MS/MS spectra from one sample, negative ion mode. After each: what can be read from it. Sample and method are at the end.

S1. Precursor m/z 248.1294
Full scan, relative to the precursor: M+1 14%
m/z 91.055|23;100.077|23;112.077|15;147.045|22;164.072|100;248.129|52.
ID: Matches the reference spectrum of 2-pentanamido-3-phenylpropanoic acid. Formula C14H19NO3, ion [M-H]-, structure CCCCC(=O)NC(Cc1ccccc1)C(=O)O. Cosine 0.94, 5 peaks. Eluted at 267 s. Collision energy 30.
Assigned peaks: 91.055 C7H7- (piece *Cc1ccccc1); 100.077 C5H10NO- (piece *NC(=O)CCCC); 112.077 C6H10NO-; 147.045 C9H7O2- (piece *C(Cc1ccccc1)C(=O)O); 164.072 C9H10NO2- (piece *NC(Cc1ccccc1)C(=O)O); 248.129 precursor

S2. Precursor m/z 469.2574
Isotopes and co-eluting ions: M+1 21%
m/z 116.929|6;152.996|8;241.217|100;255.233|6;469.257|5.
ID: Level 3: LPG 15:0 | C21H43O9P | [M-H]-. The spectrum gives chain length, not branching or attachment site. Eluted at 299 s. Collision energy 30.
Assigned peaks: 152.996 C3H6O5P-; 241.217 C15H29O2-; 469.257 precursor

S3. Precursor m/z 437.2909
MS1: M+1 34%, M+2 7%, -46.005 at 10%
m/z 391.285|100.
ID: The ion is C25H41O6-. Likely class: Steroids and steroid derivatives. Eluted at 297 s. Collision energy 30.
Assigned peaks: 391.285 C24H39O4- loss of CH2O2

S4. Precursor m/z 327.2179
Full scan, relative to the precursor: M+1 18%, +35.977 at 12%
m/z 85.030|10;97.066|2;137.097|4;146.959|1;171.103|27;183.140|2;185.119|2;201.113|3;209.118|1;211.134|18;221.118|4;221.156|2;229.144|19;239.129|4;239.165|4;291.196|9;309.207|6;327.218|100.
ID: Level 3: C18H32O5 | [M-H]- | FA 18:2;O3 or isomer. The places of the oxygens and of any double bond are not determined. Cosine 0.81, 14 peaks. Eluted at 261 s. Collision energy 30.
Assigned peaks: 85.030 C4H5O2-; 97.066 C6H9O-; 137.097 C9H13O-; 171.103 C9H15O3-; 183.140 C11H19O2-; 185.119 C10H17O3-; 209.118 C12H17O3-; 211.134 C12H19O3-; 229.144 C12H21O4- loss of C6H10O; 239.129 C13H19O4- loss of C5H12O; 291.196 C18H27O3- loss of 2 H2O; 327.218 precursor

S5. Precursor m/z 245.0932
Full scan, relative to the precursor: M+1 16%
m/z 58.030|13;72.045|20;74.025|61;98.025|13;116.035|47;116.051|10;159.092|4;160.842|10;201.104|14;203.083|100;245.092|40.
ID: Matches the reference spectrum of N-Acetyltryptophan. Formula C13H14N2O3, ion [M-H]-, structure C(c1c[nH]c2ccccc12)C(N=C(C)O)C(=O)O. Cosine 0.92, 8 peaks. Eluted at 233 s. Collision energy 30.
Assigned peaks: 58.030 C2H4NO-; 72.045 C3H6NO-; 74.025 C2H4NO2- glycinate; 98.025 C4H4NO2-; 116.035 C4H6NO3- (piece *C(N=C(C)O)C(=O)O); 159.092 C10H11N2- loss of C3H2O3; 201.104 C12H13N2O- loss of CO2; 203.083 C11H11N2O2- loss of C2H2O; 245.092 precursor

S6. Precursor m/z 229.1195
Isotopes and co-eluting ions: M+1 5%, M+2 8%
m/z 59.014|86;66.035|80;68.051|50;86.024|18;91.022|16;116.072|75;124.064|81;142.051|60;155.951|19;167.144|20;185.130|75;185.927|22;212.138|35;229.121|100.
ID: C10H17N2O4-; most likely C10H18N2O4 as [M-H]-. No structure assigned. Likely class: Carboxylic acids and derivatives. Eluted at 255 s. Collision energy 30.
Assigned peaks: 59.014 C2H3O2-; 66.035 C4H4N-; 68.051 C4H6N-; 86.024 C3H4NO2-; 116.072 C5H10NO2-; 124.064 C6H8N2O-•; 142.051 C6H8NO3- loss of C4H9NO; 185.130 C9H17N2O2- loss of CO2; 229.121 precursor

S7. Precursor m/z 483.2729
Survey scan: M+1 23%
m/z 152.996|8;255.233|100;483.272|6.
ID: Lipid: LPG 16:0 (C22H45O9P, [M-H]-). The spectrum gives chain length, not branching or attachment site. Eluted at 307 s. Collision energy 30.
Assigned peaks: 152.996 C3H6O5P-; 255.233 C16H31O2-; 483.272 precursor

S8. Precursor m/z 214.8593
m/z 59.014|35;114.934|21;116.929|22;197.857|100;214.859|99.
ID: No annotation. Eluted at 302 s. Collision energy 30.

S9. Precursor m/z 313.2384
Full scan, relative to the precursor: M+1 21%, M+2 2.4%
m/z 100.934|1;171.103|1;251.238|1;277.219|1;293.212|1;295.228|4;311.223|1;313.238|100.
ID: C18H33O4-; most likely C18H34O4 as [M-H]-. No structure assigned. Eluted at 300 s. Collision energy 30.
Assigned peaks: 171.103 C9H15O3-; 251.238 C17H31O- loss of CH2O3; 295.228 C18H31O3- loss of H2O; 313.238 precursor

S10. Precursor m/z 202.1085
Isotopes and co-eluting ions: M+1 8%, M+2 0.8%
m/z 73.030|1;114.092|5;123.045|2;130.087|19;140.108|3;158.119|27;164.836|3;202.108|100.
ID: C9H16NO4-; most likely C9H17NO4 as [M-H]-. No structure assigned. Likely class: Carboxylic acids and derivatives. Eluted at 224 s. Collision energy 30.
Ranked candidates for C9H17NO4 [M-H]-: N-Lactoyl-leucine (N-Lac-Leu), CC(C)CC(NC(=O)C(C)O)C(=O)O, p=0.24; N-Lactoyl-isoleucine (N-Lac-Ile), CCC(C)C(NC(=O)C(C)O)C(=O)O (in silico), p=0.04; not listed, p=0.72
Assigned peaks: 73.030 C3H5O2-; 114.092 C6H12NO- loss of C3H4O3; 123.045 C7H7O2- loss of C2H9NO2; 130.087 C6H12NO2- loss of C3H4O2; 140.108 C8H14NO- loss of CH2O3; 158.119 C8H16NO2- loss of CO2; 202.108 precursor

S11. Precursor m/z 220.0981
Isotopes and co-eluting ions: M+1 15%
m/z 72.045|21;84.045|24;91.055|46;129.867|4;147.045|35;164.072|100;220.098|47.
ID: C12H15NO3, seen as [M-H]-; assigned to 3-phenyl-2-(propanoylamino)propanoic acid, CCC(=O)NC(Cc1ccccc1)C(=O)O. Likely class: Carboxylic acids and derivatives. Eluted at 242 s. Collision energy 30.
Ranked candidates for C12H15NO3 [M-H]-: 3-phenyl-2-(propanoylamino)propanoic acid, CCC(=O)NC(Cc1ccccc1)C(=O)O, p=0.93; not listed, p=0.07
Assigned peaks: 72.045 C3H6NO-; 84.045 C4H6NO-; 91.055 C7H7- (piece *Cc1ccccc1); 147.045 C9H7O2- (piece *C(Cc1ccccc1)C(=O)O); 164.072 C9H10NO2- (piece *NC(Cc1ccccc1)C(=O)O); 220.098 precursor

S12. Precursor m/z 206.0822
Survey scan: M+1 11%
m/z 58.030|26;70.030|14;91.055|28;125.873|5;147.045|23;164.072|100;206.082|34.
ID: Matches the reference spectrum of N-acetylphenylalanine. Formula C11H13NO3, ion [M-H]-, structure CC(=O)NC(Cc1ccccc1)C(=O)O. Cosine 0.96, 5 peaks. Eluted at 229 s. Collision energy 30.
Assigned peaks: 58.030 C2H4NO-; 70.030 C3H4NO-; 91.055 C7H7- (piece *Cc1ccccc1); 147.045 C9H7O2- (piece *C(Cc1ccccc1)C(=O)O); 164.072 C9H10NO2- loss of C2H2O; 206.082 precursor

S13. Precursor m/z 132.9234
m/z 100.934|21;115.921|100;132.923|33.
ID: Unknown. Eluted at 303 s. Collision energy 30.

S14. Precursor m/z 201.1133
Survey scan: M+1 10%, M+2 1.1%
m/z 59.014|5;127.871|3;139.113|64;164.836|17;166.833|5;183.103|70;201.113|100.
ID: C10H18O4, seen as [M-H]-. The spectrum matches Sebacic acid, OC(=O)CCCCCCCCC(=O)O (MSI level 2). Shorthand FA 10:1;O2. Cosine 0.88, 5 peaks. Eluted at 252 s. Collision energy 30.
Assigned peaks: 139.113 C9H15O- loss of CH2O3; 183.103 C10H15O3- loss of H2O; 201.113 precursor

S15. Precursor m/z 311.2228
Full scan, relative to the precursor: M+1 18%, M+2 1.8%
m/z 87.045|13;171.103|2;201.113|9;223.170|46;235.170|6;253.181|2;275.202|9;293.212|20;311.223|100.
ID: The ion is C18H31O4-. Likely class: Fatty Acyls. Eluted at 304 s. Collision energy 30.
Assigned peaks: 87.045 C4H7O2-; 171.103 C9H15O3-; 201.113 C10H17O4-; 223.170 C14H23O2- loss of C4H8O2; 235.170 C15H23O2- loss of C3H8O2; 253.181 C15H25O3- loss of C3H6O; 275.202 C18H27O2- loss of 2 H2O; 293.212 C18H29O3- loss of H2O; 311.223 precursor

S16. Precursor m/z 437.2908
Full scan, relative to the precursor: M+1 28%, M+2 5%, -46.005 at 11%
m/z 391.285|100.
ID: The ion is C25H41O6-. Likely class: Steroids and steroid derivatives. Eluted at 326 s. Collision energy 30.
Assigned peaks: 391.285 C24H39O4- loss of CH2O2

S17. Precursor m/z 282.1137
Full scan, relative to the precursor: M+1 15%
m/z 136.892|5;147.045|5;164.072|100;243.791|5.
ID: C17H17NO3, seen as [M-H]-; assigned to O=C(Cc1ccccc1)NC(Cc1ccccc1)C(=O)O. Likely class: Carboxylic acids and derivatives. Eluted at 274 s. Collision energy 30.
Ranked candidates for C17H17NO3 [M-H]-: O=C(Cc1ccccc1)NC(Cc1ccccc1)C(=O)O, p=0.93; not listed, p=0.07
Assigned peaks: 147.045 C9H7O2- (piece *C(Cc1ccccc1)C(=O)O); 164.072 C9H10NO2- (piece *NC(Cc1ccccc1)C(=O)O)

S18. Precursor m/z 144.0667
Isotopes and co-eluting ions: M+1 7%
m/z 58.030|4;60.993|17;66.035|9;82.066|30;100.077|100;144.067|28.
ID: C6H10NO3-; most likely C6H11NO3 as [M-H]-. No structure assigned. Eluted at 242 s. Collision energy 30.
Ranked candidates for C6H11NO3 [M-H]-: 2-(hydroxyimino)isohexanoic acid, CC(C)CC(=NO)C(=O)O, p=0.37; not listed, p=0.63
Assigned peaks: 58.030 C2H4NO- loss of C4H6O2; 60.993 CHO3- loss of C5H9N; 66.035 C4H4N- loss of C2H6O3; 82.066 C5H8N- loss of CH2O3; 100.077 C5H10NO- loss of CO2; 144.067 precursor

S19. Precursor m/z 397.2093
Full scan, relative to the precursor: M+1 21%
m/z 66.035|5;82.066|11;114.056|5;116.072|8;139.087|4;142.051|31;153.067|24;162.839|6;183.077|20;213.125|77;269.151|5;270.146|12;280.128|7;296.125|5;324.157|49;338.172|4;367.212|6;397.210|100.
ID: The ion is C18H29N4O6-. Eluted at 252 s. Collision energy 30.
Assigned peaks: 66.035 C4H4N-; 82.066 C5H8N-; 114.056 C5H8NO2-; 116.072 C5H10NO2-; 139.087 C7H11N2O-; 142.051 C6H8NO3-; 153.067 C7H9N2O2-; 183.077 C8H11N2O3-; 213.125 C10H17N2O3-; 269.151 C13H21N2O4-; 270.146 C12H20N3O4-; 296.125 C13H18N3O5-; 324.157 C15H22N3O5- loss of C3H7NO; 338.172 C16H24N3O5- loss of C2H5NO; 397.210 precursor

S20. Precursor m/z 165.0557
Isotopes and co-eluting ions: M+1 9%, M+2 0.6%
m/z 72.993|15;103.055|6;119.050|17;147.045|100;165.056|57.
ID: [M-H]- of 3-phenyllactic acid (C9H10O3); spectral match. O=C(O)C(O)Cc1ccccc1 Ambiguous: Tropic acid (O=C(O)C(CO)c1ccccc1) fits too. Class: Phenylpropanoic acids. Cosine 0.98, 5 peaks. Eluted at 230 s. Collision energy 30.
Assigned peaks: 72.993 C2HO3- loss of C7H8; 103.055 C8H7- loss of CH2O3; 119.050 C8H7O- loss of CH2O2; 147.045 C9H7O2- loss of H2O; 165.056 precursor

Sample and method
Sample origin: Lacticaseibacillus casei
Acquired on: Thermo Orbitrap Exploris 120
This injection: material: bacterial cells; method: negative ion mode, reversed phase; treatment: hydrogen peroxide oxidative stress; medium: MRS; genotype: evolved strain; time: 2 hours; dose: 1.5 mM
Project: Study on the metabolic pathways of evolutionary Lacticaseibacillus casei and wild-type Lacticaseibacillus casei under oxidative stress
